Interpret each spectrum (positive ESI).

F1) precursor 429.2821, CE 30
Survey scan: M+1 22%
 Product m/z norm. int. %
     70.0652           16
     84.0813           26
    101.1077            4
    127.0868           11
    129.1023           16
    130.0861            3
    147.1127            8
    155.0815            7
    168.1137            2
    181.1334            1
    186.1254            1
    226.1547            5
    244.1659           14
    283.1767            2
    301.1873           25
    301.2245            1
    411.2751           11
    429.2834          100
Ion C19H37N6O5+, likely [M+H]+ of C19H36N6O5; structure open. Class: Polypeptides. Confidence 0.99. Observed at 10.9 min.
Structure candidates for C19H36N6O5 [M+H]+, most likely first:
NCCCCC(N)C(=O)NCC(=O)N1CCCC1C(=O)NC(CCCCN)C(=O)O (in silico) (17%)
not listed (83%)
Peaks:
70.0652 C4H8N+
84.0813 C5H10N+
101.1077 C5H13N2+
127.0868 C6H11N2O+
129.1023 C6H13N2O+
130.0861 C6H12NO2+
147.1127 C6H15N2O2+
155.0815 C7H11N2O2+
168.1137 C8H14N3O+
181.1334 C10H17N2O+
226.1547 C11H20N3O2+
244.1659 C11H22N3O3+ (loss of C8H15N3O2)
283.1767 C13H23N4O3+ (loss of C6H14N2O2)
301.1873 C13H25N4O4+ (loss of C6H12N2O)
301.2245 C14H29N4O3+ (loss of C5H8N2O2)
429.2834 C19H37N6O5+ (precursor)

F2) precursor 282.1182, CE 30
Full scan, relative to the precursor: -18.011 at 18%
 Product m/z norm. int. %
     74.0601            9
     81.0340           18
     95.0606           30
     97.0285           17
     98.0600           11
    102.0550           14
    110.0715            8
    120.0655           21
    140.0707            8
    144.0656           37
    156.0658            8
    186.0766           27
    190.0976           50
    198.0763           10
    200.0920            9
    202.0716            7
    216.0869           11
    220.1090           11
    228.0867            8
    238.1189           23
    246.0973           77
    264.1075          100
Ion C10H20NO8+, likely [M+H]+ of C10H19NO8; structure open. Confidence 0.97. Observed at 10.8 min.
Structure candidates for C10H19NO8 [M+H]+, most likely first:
CC(O)C(NCC1(O)OCC(O)C(O)C1O)C(=O)O (13%)
CC(O)C(NC(C=O)C(O)C(O)C(O)CO)C(=O)O (in silico) (9%)
CC(O)C(N)C(=O)OC(C=O)C(O)C(O)C(O)CO (7%)
CC(OCC1OC(O)C(O)C(O)C1O)C(N)C(=O)O (5%)
not listed (66%)
Peaks:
74.0601 C3H8NO+
81.0340 C5H5O+
97.0285 C5H5O2+ (loss of C5H15NO6)
98.0600 C5H8NO+ (loss of C5H12O7)
102.0550 C4H8NO2+ (loss of C6H12O6)
120.0655 C4H10NO3+ (loss of C6H10O5)
140.0707 C7H10NO2+ (loss of C3H10O6)
144.0656 C6H10NO3+ (loss of C4H10O5)
156.0658 C7H10NO3+ (loss of C3H10O5)
186.0766 C8H12NO4+ (loss of C2H8O4)
198.0763 C9H12NO4+ (loss of CH8O4)
200.0920 C9H14NO4+ (loss of CH6O4)
202.0716 C8H12NO5+ (loss of C2H8O3)
216.0869 C9H14NO5+ (loss of CH6O3)
228.0867 C10H14NO5+ (loss of 3 H2O)
246.0973 C10H16NO6+ (loss of 2 H2O)
264.1075 C10H18NO7+ (loss of H2O)

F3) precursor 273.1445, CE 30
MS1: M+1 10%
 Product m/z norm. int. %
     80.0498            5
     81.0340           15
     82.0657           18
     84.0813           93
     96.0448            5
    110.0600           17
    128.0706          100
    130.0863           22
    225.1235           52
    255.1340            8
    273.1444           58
Composition C12H21N2O5+; not identified further. Class: Carboxylic acids and derivatives. Confidence 0.99. Observed at 10.6 min.
Peaks:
80.0498 C5H6N+ (loss of C7H15NO5)
81.0340 C5H5O+ (loss of C7H16N2O4)
82.0657 C5H8N+ (loss of C7H13NO5)
84.0813 C5H10N+ (loss of C7H11NO5)
96.0448 C5H6NO+ (loss of C7H15NO4)
110.0600 C6H8NO+ (loss of C6H13NO4)
128.0706 C6H10NO2+ (loss of C6H11NO3)
130.0863 C6H12NO2+ (loss of C6H9NO3)
225.1235 C11H17N2O3+ (loss of CH4O2)
255.1340 C12H19N2O4+ (loss of H2O)
273.1444 C12H21N2O5+ (precursor)

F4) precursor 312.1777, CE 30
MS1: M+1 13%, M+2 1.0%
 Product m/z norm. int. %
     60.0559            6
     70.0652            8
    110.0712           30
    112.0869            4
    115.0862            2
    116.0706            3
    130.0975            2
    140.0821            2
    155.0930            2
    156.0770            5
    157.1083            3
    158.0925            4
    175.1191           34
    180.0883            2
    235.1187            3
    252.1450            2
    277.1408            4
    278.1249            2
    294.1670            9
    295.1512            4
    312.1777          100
Ion C12H22N7O3+, likely [M+H]+ of C12H21N7O3; structure open. Class: Carboxylic acids and derivatives. Confidence 0.98. Observed at 10.7 min.
Peaks:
70.0652 C4H8N+
110.0712 C5H8N3+
112.0869 C5H10N3+
115.0862 C5H11N2O+ (loss of C7H11N5O2)
116.0706 C5H10NO2+ (loss of C7H12N6O)
130.0975 C5H12N3O+ (loss of C7H10N4O2)
140.0821 C6H10N3O+ (loss of C6H12N4O2)
155.0930 C6H11N4O+ (loss of C6H11N3O2)
156.0770 C6H10N3O2+ (loss of C6H12N4O)
157.1083 C6H13N4O+ (loss of C6H9N3O2)
158.0925 C6H12N3O2+ (loss of C6H10N4O)
175.1191 C6H15N4O2+ (loss of C6H7N3O)
180.0883 C7H10N5O+ (loss of C5H12N2O2)
235.1187 C11H15N4O2+ (loss of CH7N3O)
252.1450 C11H18N5O2+ (loss of CH4N2O)
277.1408 C12H17N6O2+ (loss of H2O + NH3)
294.1670 C12H20N7O2+ (loss of H2O)
295.1512 C12H19N6O3+ (loss of NH3)
312.1777 C12H22N7O3+ (precursor)

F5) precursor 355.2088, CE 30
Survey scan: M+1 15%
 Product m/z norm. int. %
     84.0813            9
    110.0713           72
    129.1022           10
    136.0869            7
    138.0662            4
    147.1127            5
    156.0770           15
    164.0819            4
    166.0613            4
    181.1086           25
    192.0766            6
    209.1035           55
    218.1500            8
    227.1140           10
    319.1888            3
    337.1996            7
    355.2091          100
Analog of glycyl-l-histidyl-l-lysine (NCCCCC(NC(=O)C(Cc1c[nH]cn1)NC(=O)CN)C(=O)O); mass difference +14.0157, +CH2. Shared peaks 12, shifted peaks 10. So [M+H]+ of C15H26N6O4. Probably one more CH2 (methylated form or homolog); the site is not known. The scaffold is a hypothesis. Observed at 10.9 min.
Peaks:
84.0813 C5H10N+
110.0713 C5H8N3+
129.1022 C6H13N2O+
136.0869 C7H10N3+
138.0662 C6H8N3O+
147.1127 C6H15N2O2+
156.0770 C6H10N3O2+ (loss of C9H17N3O2)
164.0819 C8H10N3O+ (loss of C7H17N3O3)
166.0613 C7H8N3O2+ (loss of C8H19N3O2)
181.1086 C8H13N4O+ (loss of C7H14N2O3)
192.0766 C9H10N3O2+ (loss of C6H17N3O2)
209.1035 C9H13N4O2+ (loss of C6H14N2O2)
227.1140 C9H15N4O3+ (loss of C6H12N2O)
337.1996 C15H25N6O3+ (loss of H2O)
355.2091 C15H27N6O4+ (precursor)

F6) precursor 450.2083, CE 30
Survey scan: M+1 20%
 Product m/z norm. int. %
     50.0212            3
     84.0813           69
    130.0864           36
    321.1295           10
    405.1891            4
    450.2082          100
Formula only (level 4): C18H31N3O10, [M+H]+. Observed at 11.0 min.
Peaks:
84.0813 C5H10N+
130.0864 C6H12NO2+
321.1295 C12H21N2O8+ (loss of C6H11NO2)
450.2082 C18H32N3O10+ (precursor)

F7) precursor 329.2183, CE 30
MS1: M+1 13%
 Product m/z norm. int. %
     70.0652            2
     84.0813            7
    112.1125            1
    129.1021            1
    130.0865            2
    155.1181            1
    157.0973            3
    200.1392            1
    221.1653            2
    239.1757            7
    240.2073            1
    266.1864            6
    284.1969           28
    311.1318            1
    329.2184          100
Composition C15H29N4O4+; not identified further. Class: Carboxylic acids and derivatives. Confidence 0.97. Observed at 10.8 min.
Structure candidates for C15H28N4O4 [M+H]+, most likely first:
NC(CCCCN=CCC=NCCCCC(N)C(=O)O)C(=O)O (in silico) (14%)
NC(CCCCN1C=CN(CCCCC(N)C(=O)O)C1)C(=O)O (9%)
CC(C=NCCCCC(N)C(=O)O)=NCCCCC(N)C(=O)O (in silico) (5%)
not listed (72%)
Peaks:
70.0652 C4H8N+
84.0813 C5H10N+
112.1125 C7H14N+
129.1021 C6H13N2O+
130.0865 C6H12NO2+ (loss of C9H17N3O2)
155.1181 C8H15N2O+ (loss of C7H14N2O3)
157.0973 C7H13N2O2+ (loss of C8H16N2O2)
200.1392 C9H18N3O2+ (loss of C6H11NO2)
221.1653 C13H21N2O+ (loss of C2H8N2O3)
239.1757 C13H23N2O2+ (loss of C2H6N2O2)
240.2073 C13H26N3O+ (loss of C2H3NO3)
266.1864 C14H24N3O2+ (loss of CH5NO2)
284.1969 C14H26N3O3+ (loss of CH3NO)
329.2184 C15H29N4O4+ (precursor)

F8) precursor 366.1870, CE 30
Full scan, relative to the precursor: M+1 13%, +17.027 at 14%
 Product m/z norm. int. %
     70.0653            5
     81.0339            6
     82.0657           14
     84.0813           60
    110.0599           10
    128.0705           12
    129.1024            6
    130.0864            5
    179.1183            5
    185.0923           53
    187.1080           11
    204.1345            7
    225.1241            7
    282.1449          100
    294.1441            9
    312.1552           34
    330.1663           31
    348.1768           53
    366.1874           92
Ion C14H28N3O8+, likely [M+H]+ of C14H27N3O8; structure open. Class: Carboxylic acids and derivatives. Confidence 0.99. Observed at 10.8 min.
Structure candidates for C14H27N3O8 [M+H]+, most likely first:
NC(CCCCNCC(=O)C(O)C(O)C(O)CO)C(=O)NCC(=O)O (in silico) (10%)
NCC(=O)NC(CCCCNCC(=O)C(O)C(O)C(O)CO)C(=O)O (in silico) (4%)
not listed (86%)
Peaks:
70.0653 C4H8N+
81.0339 C5H5O+
82.0657 C5H8N+
84.0813 C5H10N+
110.0599 C6H8NO+
128.0705 C6H10NO2+
129.1024 C6H13N2O+
130.0864 C6H12NO2+
179.1183 C10H15N2O+ (loss of C4H13NO7)
185.0923 C8H13N2O3+ (loss of C6H15NO5)
187.1080 C8H15N2O3+ (loss of C6H13NO5)
204.1345 C8H18N3O3+ (loss of C6H10O5)
225.1241 C11H17N2O3+ (loss of C3H11NO5)
282.1449 C13H20N3O4+ (loss of CH8O4)
294.1441 C14H20N3O4+ (loss of H8O4)
312.1552 C14H22N3O5+ (loss of 3 H2O)
330.1663 C14H24N3O6+ (loss of 2 H2O)
348.1768 C14H26N3O7+ (loss of H2O)
366.1874 C14H28N3O8+ (precursor)

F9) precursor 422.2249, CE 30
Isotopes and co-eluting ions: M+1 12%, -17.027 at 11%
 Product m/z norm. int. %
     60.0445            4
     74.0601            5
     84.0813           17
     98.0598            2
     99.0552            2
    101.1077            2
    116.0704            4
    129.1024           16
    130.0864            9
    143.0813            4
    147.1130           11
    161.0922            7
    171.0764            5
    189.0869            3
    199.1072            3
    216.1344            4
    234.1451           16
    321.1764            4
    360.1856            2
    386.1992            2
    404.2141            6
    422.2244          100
Ion C16H32N5O8+, likely [M+H]+ of C16H31N5O8; structure open. Class: Polypeptides. Confidence 1.00. Observed at 10.7 min.
Structure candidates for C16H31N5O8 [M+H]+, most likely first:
CC(O)C(N)C(=O)NC(CO)C(=O)NC(CO)C(=O)NC(CCCCN)C(=O)O (in silico) (17%)
not listed (83%)
Peaks:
60.0445 C2H6NO+
74.0601 C3H8NO+
84.0813 C5H10N+
98.0598 C5H8NO+
99.0552 C4H7N2O+
101.1077 C5H13N2+
116.0704 C5H10NO2+
129.1024 C6H13N2O+
130.0864 C6H12NO2+
143.0813 C6H11N2O2+
147.1130 C6H15N2O2+
161.0922 C6H13N2O3+
171.0764 C7H11N2O3+
189.0869 C7H13N2O4+
199.1072 C9H15N2O3+
216.1344 C9H18N3O3+
234.1451 C9H20N3O4+ (loss of C7H12N2O4)
321.1764 C12H25N4O6+ (loss of C4H7NO2)
404.2141 C16H30N5O7+ (loss of H2O)
422.2244 C16H32N5O8+ (precursor)

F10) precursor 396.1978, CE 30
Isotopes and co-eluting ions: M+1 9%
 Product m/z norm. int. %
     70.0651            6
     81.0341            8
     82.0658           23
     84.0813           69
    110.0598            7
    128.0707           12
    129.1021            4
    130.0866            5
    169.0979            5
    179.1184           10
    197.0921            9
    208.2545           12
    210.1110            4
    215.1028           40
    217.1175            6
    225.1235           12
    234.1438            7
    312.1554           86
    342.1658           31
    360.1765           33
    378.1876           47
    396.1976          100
Ion C15H30N3O9+, likely [M+H]+ of C15H29N3O9; structure open. Class: Carboxylic acids and derivatives. Confidence 0.98. Observed at 11.0 min.
Peaks:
70.0651 C4H8N+
81.0341 C5H5O+
82.0658 C5H8N+
84.0813 C5H10N+
110.0598 C6H8NO+
128.0707 C6H10NO2+
129.1021 C6H13N2O+
130.0866 C6H12NO2+
169.0979 C8H13N2O2+
179.1184 C10H15N2O+
197.0921 C9H13N2O3+ (loss of C6H17NO6)
215.1028 C9H15N2O4+ (loss of C6H15NO5)
217.1175 C9H17N2O4+ (loss of C6H13NO5)
312.1554 C14H22N3O5+ (loss of CH8O4)
342.1658 C15H24N3O6+ (loss of 3 H2O)
360.1765 C15H26N3O7+ (loss of 2 H2O)
378.1876 C15H28N3O8+ (loss of H2O)
396.1976 C15H30N3O9+ (precursor)

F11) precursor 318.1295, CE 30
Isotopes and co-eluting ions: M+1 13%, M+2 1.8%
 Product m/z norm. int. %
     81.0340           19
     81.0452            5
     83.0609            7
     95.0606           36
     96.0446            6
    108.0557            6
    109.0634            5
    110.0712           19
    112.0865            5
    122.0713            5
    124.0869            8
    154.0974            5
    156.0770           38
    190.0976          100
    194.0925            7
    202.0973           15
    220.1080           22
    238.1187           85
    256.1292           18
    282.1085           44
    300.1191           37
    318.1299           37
Ion C12H20N3O7+, likely [M+H]+ of C12H19N3O7; structure open. Class: Carboxylic acids and derivatives. Confidence 0.99. Observed at 10.8 min.
Structure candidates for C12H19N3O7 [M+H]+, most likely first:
<small>D</small>-Fructose-<small>L</small>-histidine, O=C(O)C(Cc1cnc[nH]1)NCC(=O)C(O)C(O)C(O)CO (20%)
N-(1-Deoxy-1-fructosyl)histidine, O=C(O)C(Cc1c[nH]cn1)NCC1(O)OC(CO)C(O)C1O (12%)
O=C(O)C(Cc1cnc[nH]1)NCC1(O)OCC(O)C(O)C1O (5%)
not listed (63%)
Peaks:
81.0340 C5H5O+
81.0452 C4H5N2+
83.0609 C4H7N2+
95.0606 C5H7N2+
96.0446 C5H6NO+
108.0557 C5H6N3+
110.0712 C5H8N3+
112.0865 C5H10N3+
122.0713 C6H8N3+ (loss of C6H12O7)
124.0869 C6H10N3+ (loss of C6H10O7)
154.0974 C7H12N3O+ (loss of C5H8O6)
156.0770 C6H10N3O2+ (loss of C6H10O5)
190.0976 C10H12N3O+ (loss of C2H8O6)
194.0925 C9H12N3O2+ (loss of C3H8O5)
202.0973 C11H12N3O+ (loss of CH8O6)
220.1080 C11H14N3O2+ (loss of CH6O5)
238.1187 C11H16N3O3+ (loss of CH4O4)
256.1292 C11H18N3O4+ (loss of CH2O3)
282.1085 C12H16N3O5+ (loss of 2 H2O)
300.1191 C12H18N3O6+ (loss of H2O)
318.1299 C12H20N3O7+ (precursor)

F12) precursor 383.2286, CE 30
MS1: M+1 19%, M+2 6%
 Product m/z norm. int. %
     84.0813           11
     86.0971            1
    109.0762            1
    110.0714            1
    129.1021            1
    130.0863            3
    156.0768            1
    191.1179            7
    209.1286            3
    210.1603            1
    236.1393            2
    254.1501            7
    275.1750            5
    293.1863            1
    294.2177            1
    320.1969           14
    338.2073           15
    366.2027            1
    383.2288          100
Ion C18H31N4O5+, likely [M+H]+ of C18H30N4O5; structure open. Class: Carboxylic acids and derivatives. Confidence 0.90. Observed at 10.7 min.
Peaks:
84.0813 C5H10N+
86.0971 C5H12N+
109.0762 C6H9N2+
110.0714 C5H8N3+
129.1021 C6H13N2O+
130.0863 C6H12NO2+
156.0768 C6H10N3O2+
191.1179 C11H15N2O+ (loss of C7H16N2O4)
209.1286 C11H17N2O2+ (loss of C7H14N2O3)
210.1603 C11H20N3O+ (loss of C7H11NO4)
236.1393 C12H18N3O2+ (loss of C6H13NO3)
254.1501 C12H20N3O3+ (loss of C6H11NO2)
275.1750 C16H23N2O2+ (loss of C2H8N2O3)
293.1863 C16H25N2O3+ (loss of C2H6N2O2)
294.2177 C16H28N3O2+ (loss of C2H3NO3)
320.1969 C17H26N3O3+ (loss of CH5NO2)
338.2073 C17H28N3O4+ (loss of CH3NO)
366.2027 C18H28N3O5+ (loss of NH3)
383.2288 C18H31N4O5+ (precursor)

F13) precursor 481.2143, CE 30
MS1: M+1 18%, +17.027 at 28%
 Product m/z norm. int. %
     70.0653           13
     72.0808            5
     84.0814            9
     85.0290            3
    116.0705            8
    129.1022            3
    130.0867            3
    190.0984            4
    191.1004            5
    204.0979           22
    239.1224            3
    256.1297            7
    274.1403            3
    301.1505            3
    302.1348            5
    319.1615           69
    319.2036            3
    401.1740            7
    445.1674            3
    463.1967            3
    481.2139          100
Ion C18H33N4O11+, likely [M+H]+ of C18H32N4O11; structure open. Class: Carboxylic acids and derivatives. Confidence 0.94. Observed at 11.0 min.
Structure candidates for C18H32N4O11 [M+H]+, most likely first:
NC(CCCN=C1NC(=O)C(CC(O)C(O)COC2OC(CO)C(O)C(O)C2O)N1)C(=O)O (in silico) (10%)
not listed (90%)
Peaks:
70.0653 C4H8N+
72.0808 C4H10N+
84.0814 C5H10N+
85.0290 C4H5O2+
116.0705 C5H10NO2+
129.1022 C6H13N2O+
130.0867 C6H12NO2+
190.0984 C10H12N3O+
204.0979 C7H14N3O4+
256.1297 C11H18N3O4+
274.1403 C11H20N3O5+
301.1505 C12H21N4O5+ (loss of C6H12O6)
302.1348 C12H20N3O6+ (loss of C6H13NO5)
319.1615 C12H23N4O6+ (loss of C6H10O5)
481.2139 C18H33N4O11+ (precursor)

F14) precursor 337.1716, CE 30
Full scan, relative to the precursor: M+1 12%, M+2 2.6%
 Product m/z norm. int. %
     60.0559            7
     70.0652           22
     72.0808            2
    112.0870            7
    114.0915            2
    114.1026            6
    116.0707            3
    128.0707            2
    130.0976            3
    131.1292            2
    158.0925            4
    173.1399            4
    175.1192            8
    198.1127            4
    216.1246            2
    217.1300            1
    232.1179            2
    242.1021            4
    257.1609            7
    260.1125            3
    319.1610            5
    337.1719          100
Ion C12H25N4O7+, likely [M+H]+ of C12H24N4O7; structure open. Confidence 1.00. Observed at 10.8 min.
Structure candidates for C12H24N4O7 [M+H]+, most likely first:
N2-Fructopyranosylarginine, N=C(N)NCCCC(NCC1(O)OCC(O)C(O)C1O)C(=O)O (22%)
NC(N)=NCCCC(NCC(=O)C(O)C(O)C(O)CO)C(=O)O (9%)
NC(N)=NCCCC(NC1C(O)OC(CO)C(O)C1O)C(=O)O (5%)
not listed (64%)
Peaks:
70.0652 C4H8N+
72.0808 C4H10N+
112.0870 C5H10N3+
114.1026 C5H12N3+
116.0707 C5H10NO2+
128.0707 C6H10NO2+
130.0976 C5H12N3O+
131.1292 C5H15N4+
158.0925 C6H12N3O2+ (loss of C6H13NO5)
173.1399 C7H17N4O+ (loss of C5H8O6)
175.1192 C6H15N4O2+ (loss of C6H10O5)
198.1127 C10H16NO3+ (loss of C2H9N3O4)
217.1300 C8H17N4O3+ (loss of C4H8O4)
232.1179 C10H18NO5+ (loss of C2H7N3O2)
242.1021 C11H16NO5+ (loss of CH9N3O2)
257.1609 C11H21N4O3+ (loss of CH4O4)
260.1125 C11H18NO6+ (loss of CH7N3O)
319.1610 C12H23N4O6+ (loss of H2O)
337.1719 C12H25N4O7+ (precursor)

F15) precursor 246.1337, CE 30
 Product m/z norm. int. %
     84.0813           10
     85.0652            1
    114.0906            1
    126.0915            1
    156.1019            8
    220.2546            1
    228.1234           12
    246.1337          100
Composition C11H20NO5+; not identified further. Confidence 0.99. Observed at 10.6 min.
Peaks:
84.0813 C5H10N+ (loss of C6H10O5)
85.0652 C5H9O+ (loss of C6H11NO4)
114.0906 C6H12NO+ (loss of C5H8O4)
126.0915 C7H12NO+ (loss of C4H8O4)
156.1019 C8H14NO2+ (loss of C3H6O3)
228.1234 C11H18NO4+ (loss of H2O)
246.1337 C11H20NO5+ (precursor)

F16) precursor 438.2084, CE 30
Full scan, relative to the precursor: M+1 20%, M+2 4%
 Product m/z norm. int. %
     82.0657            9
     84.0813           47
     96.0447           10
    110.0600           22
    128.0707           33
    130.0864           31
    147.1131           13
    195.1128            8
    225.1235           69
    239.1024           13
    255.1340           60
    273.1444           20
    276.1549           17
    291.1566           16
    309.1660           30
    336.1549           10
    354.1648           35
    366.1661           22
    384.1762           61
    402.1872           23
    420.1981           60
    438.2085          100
Ion C17H32N3O10+, likely [M+H]+ of C17H31N3O10; structure open. Class: Carboxylic acids and derivatives. Confidence 0.99. Observed at 10.9 min.
Peaks:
82.0657 C5H8N+
84.0813 C5H10N+
96.0447 C5H6NO+
110.0600 C6H8NO+
128.0707 C6H10NO2+
130.0864 C6H12NO2+
147.1131 C6H15N2O2+
195.1128 C10H15N2O2+
225.1235 C11H17N2O3+
239.1024 C11H15N2O4+ (loss of C6H17NO6)
255.1340 C12H19N2O4+ (loss of C5H13NO6)
273.1444 C12H21N2O5+ (loss of C5H11NO5)
276.1549 C11H22N3O5+ (loss of C6H10O5)
309.1660 C12H25N2O7+ (loss of C5H7NO3)
336.1549 C16H22N3O5+ (loss of CH10O5)
366.1661 C17H24N3O6+ (loss of H8O4)
384.1762 C17H26N3O7+ (loss of 3 H2O)
402.1872 C17H28N3O8+ (loss of 2 H2O)
420.1981 C17H30N3O9+ (loss of H2O)
438.2085 C17H32N3O10+ (precursor)

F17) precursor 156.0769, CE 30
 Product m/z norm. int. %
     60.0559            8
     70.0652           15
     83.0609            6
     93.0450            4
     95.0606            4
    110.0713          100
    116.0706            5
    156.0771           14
Putatively histidine (C6H9N3O2, [M+H]+): NC(Cc1cnc[nH]1)C(=O)O. Class: Organic acids and derivatives / Carboxylic acids and derivatives. Possibly an in-source product of F11. Observed at 10.8 min.
Peaks:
70.0652 C4H8N+ (loss of C2H2N2O2)
83.0609 C4H7N2+ (piece *Cc1cnc[nH]1)
95.0606 C5H7N2+ (loss of CH3NO2)
110.0713 C5H8N3+ histidine immonium
156.0771 C6H10N3O2+ (precursor)

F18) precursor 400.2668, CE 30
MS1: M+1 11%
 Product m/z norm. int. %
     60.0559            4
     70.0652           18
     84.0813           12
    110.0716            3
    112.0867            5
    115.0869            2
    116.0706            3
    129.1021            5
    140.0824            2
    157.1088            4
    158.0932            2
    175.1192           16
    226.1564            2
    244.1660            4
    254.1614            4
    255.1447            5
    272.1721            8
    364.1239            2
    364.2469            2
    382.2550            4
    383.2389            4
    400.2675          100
Ion C17H34N7O4+, likely [M+H]+ of C17H33N7O4; structure open. Class: Polypeptides. Confidence 0.99. Observed at 10.8 min.
Structure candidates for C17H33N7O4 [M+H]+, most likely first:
arginylprolyllysine, NCCCCC(NC(=O)C1CCCN1C(=O)C(N)CCCN=C(N)N)C(=O)O (46%)
not listed (54%)
Peaks:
70.0652 C4H8N+
84.0813 C5H10N+
110.0716 C5H8N3+
112.0867 C5H10N3+
115.0869 C5H11N2O+
116.0706 C5H10NO2+
129.1021 C6H13N2O+
140.0824 C6H10N3O+
157.1088 C6H13N4O+
158.0932 C6H12N3O2+
175.1192 C6H15N4O2+
244.1660 C11H22N3O3+ (loss of C6H12N4O)
254.1614 C11H20N5O2+ (loss of C6H14N2O2)
255.1447 C11H19N4O3+ (loss of C6H15N3O)
272.1721 C11H22N5O3+ (loss of C6H12N2O)
364.2469 C17H30N7O2+ (loss of 2 H2O)
400.2675 C17H34N7O4+ (precursor)

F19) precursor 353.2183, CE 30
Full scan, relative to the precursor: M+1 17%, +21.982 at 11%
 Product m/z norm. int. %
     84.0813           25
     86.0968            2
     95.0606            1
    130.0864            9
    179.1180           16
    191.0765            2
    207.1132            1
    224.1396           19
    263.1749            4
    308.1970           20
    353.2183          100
Composition C17H29N4O4+; not identified further. Class: Carboxylic acids and derivatives. Confidence 0.93. Observed at 10.7 min.
Peaks:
84.0813 C5H10N+
86.0968 C5H12N+
95.0606 C5H7N2+
130.0864 C6H12NO2+
179.1180 C10H15N2O+ (loss of C7H14N2O3)
207.1132 C11H15N2O2+ (loss of C6H14N2O2)
224.1396 C11H18N3O2+ (loss of C6H11NO2)
263.1749 C15H23N2O2+ (loss of C2H6N2O2)
308.1970 C16H26N3O3+ (loss of CH3NO)
353.2183 C17H29N4O4+ (precursor)

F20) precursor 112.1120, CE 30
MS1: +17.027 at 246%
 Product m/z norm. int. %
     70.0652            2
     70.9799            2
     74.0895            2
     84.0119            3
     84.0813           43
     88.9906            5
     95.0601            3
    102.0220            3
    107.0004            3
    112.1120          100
Composition C7H14N+; not identified further. May be an in-source fragment. Confidence 1.00. Observed at 10.9 min.
Peaks:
70.0652 C4H8N+ (loss of C3H6)
84.0813 C5H10N+ (loss of C2H4)
112.1120 C7H14N+ (precursor)

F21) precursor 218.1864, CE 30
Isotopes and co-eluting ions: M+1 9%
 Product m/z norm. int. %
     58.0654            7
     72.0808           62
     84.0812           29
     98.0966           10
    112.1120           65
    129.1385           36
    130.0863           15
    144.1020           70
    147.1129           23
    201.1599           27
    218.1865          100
Ion C10H24N3O2+, likely [M+H]+ of C10H23N3O2; structure open. Confidence 0.99. Observed at 10.6 min.
Structure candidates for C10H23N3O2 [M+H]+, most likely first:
Spermic acid 1, NCCCNCCCCNCCC(=O)O (8%)
NCCCCNCCCNCCC(=O)O (in silico) (4%)
N-[4-(3-aminopropylamino)butyl]-2-hydroxypropanamide, CC(O)C(=O)NCCCCNCCCN (in silico) (3%)
not listed (85%)
Peaks:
58.0654 C3H8N+ (loss of C7H16N2O2)
72.0808 C4H10N+ (loss of C6H14N2O2)
84.0812 C5H10N+ (loss of C5H14N2O2)
98.0966 C6H12N+ (loss of C4H12N2O2)
112.1120 C7H14N+ (loss of C3H10N2O2)
129.1385 C7H17N2+ (loss of C3H7NO2)
130.0863 C6H12NO2+ (loss of C4H12N2)
144.1020 C7H14NO2+ (loss of C3H10N2)
147.1129 C6H15N2O2+ (loss of C4H9N)
201.1599 C10H21N2O2+ (loss of NH3)
218.1865 C10H24N3O2+ (precursor)

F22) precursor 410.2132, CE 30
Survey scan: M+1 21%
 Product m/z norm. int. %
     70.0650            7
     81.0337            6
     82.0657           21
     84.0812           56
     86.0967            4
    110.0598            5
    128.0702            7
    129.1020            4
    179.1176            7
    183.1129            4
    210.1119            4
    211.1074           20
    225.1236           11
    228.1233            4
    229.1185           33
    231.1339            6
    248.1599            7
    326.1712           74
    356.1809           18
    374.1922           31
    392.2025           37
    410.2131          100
Ion C16H32N3O9+, likely [M+H]+ of C16H31N3O9; structure open. Class: Carboxylic acids and derivatives. Confidence 0.94. Observed at 10.7 min.
Peaks:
70.0650 C4H8N+
81.0337 C5H5O+
82.0657 C5H8N+
84.0812 C5H10N+
86.0967 C5H12N+
110.0598 C6H8NO+
128.0702 C6H10NO2+
129.1020 C6H13N2O+
179.1176 C10H15N2O+
183.1129 C9H15N2O2+
210.1119 C11H16NO3+
211.1074 C10H15N2O3+ (loss of C6H17NO6)
225.1236 C11H17N2O3+ (loss of C5H15NO6)
228.1233 C11H18NO4+ (loss of C5H14N2O5)
229.1185 C10H17N2O4+ (loss of C6H15NO5)
231.1339 C10H19N2O4+ (loss of C6H13NO5)
248.1599 C10H22N3O4+ (loss of C6H10O5)
326.1712 C15H24N3O5+ (loss of CH8O4)
356.1809 C16H26N3O6+ (loss of 3 H2O)
374.1922 C16H28N3O7+ (loss of 2 H2O)
392.2025 C16H30N3O8+ (loss of H2O)
410.2131 C16H32N3O9+ (precursor)

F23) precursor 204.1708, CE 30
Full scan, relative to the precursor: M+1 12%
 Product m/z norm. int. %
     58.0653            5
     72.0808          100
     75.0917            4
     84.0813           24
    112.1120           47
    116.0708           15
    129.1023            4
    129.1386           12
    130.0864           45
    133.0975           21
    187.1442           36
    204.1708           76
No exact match. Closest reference: 3-hydroxypropionyl spermidine, NCCCNCCCCNC(=O)CCO ([M+H]+ 218.1863), shifted by -14.0157 (-CH2). 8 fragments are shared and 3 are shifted. Formula C9H21N3O2, [M+H]+. Most simply one CH2 fewer (demethylated form or lower homolog), position undetermined. The scaffold is a hypothesis. Observed at 10.9 min.
Peaks:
58.0653 C3H8N+ (loss of C6H14N2O2)
72.0808 C4H10N+ (loss of C5H12N2O2)
75.0917 C3H11N2+ (loss of C6H11NO2)
84.0813 C5H10N+ (loss of C4H12N2O2)
112.1120 C7H14N+ (loss of C2H8N2O2)
116.0708 C5H10NO2+ (loss of C4H12N2)
129.1386 C7H17N2+ (loss of C2H5NO2)
130.0864 C6H12NO2+ (loss of C3H10N2)
133.0975 C5H13N2O2+ (loss of C4H9N)
187.1442 C9H19N2O2+ (loss of NH3)
204.1708 C9H22N3O2+ (precursor)

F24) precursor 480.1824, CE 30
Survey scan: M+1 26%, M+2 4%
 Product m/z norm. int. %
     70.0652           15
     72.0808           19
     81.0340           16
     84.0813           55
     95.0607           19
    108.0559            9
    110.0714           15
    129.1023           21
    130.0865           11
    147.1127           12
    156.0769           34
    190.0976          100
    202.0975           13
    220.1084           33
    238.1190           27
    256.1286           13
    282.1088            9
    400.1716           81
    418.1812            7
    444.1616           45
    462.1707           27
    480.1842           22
Ion C18H30N3O12+, likely [M+H]+ of C18H29N3O12; structure open. Confidence 0.99. Observed at 10.9 min.
Peaks:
70.0652 C4H8N+
72.0808 C4H10N+
81.0340 C5H5O+
84.0813 C5H10N+
95.0607 C5H7N2+
108.0559 C5H6N3+
110.0714 C5H8N3+
129.1023 C6H13N2O+
130.0865 C6H12NO2+
147.1127 C6H15N2O2+
156.0769 C6H10N3O2+
190.0976 C10H12N3O+
202.0975 C11H12N3O+
220.1084 C11H14N3O2+
238.1190 C11H16N3O3+
256.1286 C11H18N3O4+
282.1088 C12H16N3O5+ (loss of C6H14O7)
400.1716 C17H26N3O8+ (loss of CH4O4)
418.1812 C17H28N3O9+ (loss of CH2O3)
444.1616 C18H26N3O10+ (loss of 2 H2O)
480.1842 C18H30N3O12+ (precursor)

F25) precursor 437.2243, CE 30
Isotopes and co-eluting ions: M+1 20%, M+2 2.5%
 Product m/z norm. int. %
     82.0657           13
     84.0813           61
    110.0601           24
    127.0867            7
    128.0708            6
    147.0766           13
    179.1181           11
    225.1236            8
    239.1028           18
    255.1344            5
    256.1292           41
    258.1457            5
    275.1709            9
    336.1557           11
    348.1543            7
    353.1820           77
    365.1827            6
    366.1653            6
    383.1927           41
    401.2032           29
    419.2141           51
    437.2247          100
Ion C17H33N4O9+, likely [M+H]+ of C17H32N4O9; structure open. Class: Carboxylic acids and derivatives. Confidence 0.98. Observed at 10.9 min.
Peaks:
82.0657 C5H8N+
84.0813 C5H10N+
110.0601 C6H8NO+
127.0867 C6H11N2O+
128.0708 C6H10NO2+
147.0766 C5H11N2O3+
179.1181 C10H15N2O+
225.1236 C11H17N2O3+
239.1028 C11H15N2O4+ (loss of C6H18N2O5)
255.1344 C12H19N2O4+ (loss of C5H14N2O5)
256.1292 C11H18N3O4+ (loss of C6H15NO5)
258.1457 C11H20N3O4+ (loss of C6H13NO5)
275.1709 C11H23N4O4+ (loss of C6H10O5)
336.1557 C16H22N3O5+ (loss of CH11NO4)
353.1820 C16H25N4O5+ (loss of CH8O4)
365.1827 C17H25N4O5+ (loss of H8O4)
366.1653 C17H24N3O6+ (loss of H9NO3)
383.1927 C17H27N4O6+ (loss of 3 H2O)
401.2032 C17H29N4O7+ (loss of 2 H2O)
419.2141 C17H31N4O8+ (loss of H2O)
437.2247 C17H33N4O9+ (precursor)

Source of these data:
Mass spectrometer: Thermo Q Exactive HF hybrid Orbitrap
Run type: pooled QC
Sample: chromatography: HILIC; XBridge BEH Amide (100 x 2.1mm,2.5um); material: Feces
Dataset: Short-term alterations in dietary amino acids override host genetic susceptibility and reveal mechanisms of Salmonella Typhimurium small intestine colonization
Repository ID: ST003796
